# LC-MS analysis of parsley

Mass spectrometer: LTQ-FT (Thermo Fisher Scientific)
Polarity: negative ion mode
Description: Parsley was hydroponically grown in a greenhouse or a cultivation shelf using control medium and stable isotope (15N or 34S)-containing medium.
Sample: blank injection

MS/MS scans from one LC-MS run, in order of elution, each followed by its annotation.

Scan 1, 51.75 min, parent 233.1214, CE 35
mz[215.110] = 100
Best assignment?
The ion is C11H21O3S-. (p = 0.95).
Peak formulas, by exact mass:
  215.110 = C11H19O2S- loss of H2O

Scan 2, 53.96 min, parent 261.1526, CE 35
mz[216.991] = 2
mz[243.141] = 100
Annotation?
The ion is C13H25O3S-. (p = 0.93).
Peak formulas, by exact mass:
  243.141 = C13H23O2S- loss of H2O

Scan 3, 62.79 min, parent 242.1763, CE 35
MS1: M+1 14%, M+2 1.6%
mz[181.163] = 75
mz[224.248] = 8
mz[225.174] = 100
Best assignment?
The ion is C13H24NO3-. (p = 0.91)

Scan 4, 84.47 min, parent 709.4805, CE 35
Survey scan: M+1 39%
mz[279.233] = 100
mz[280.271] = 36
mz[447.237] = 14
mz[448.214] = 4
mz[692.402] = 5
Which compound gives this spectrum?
C40H70O8P-; most likely C40H71O8P as [M-H]-. No structure assigned. Class: Glycerophospholipids. (p = 0.92).
Peak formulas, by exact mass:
  279.233 = C18H31O2-

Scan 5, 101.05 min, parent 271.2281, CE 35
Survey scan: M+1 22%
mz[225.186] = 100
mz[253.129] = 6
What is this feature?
The ion is C16H31O3-. (p = 0.99).
Peak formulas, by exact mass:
  225.186 = C14H25O2- loss of C2H6O
Possible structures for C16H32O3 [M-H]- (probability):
  14-ethoxytetradecanoic acid, CCOCCCCCCCCCCCCCC(=O)O (0.12)
  none of these (0.88)
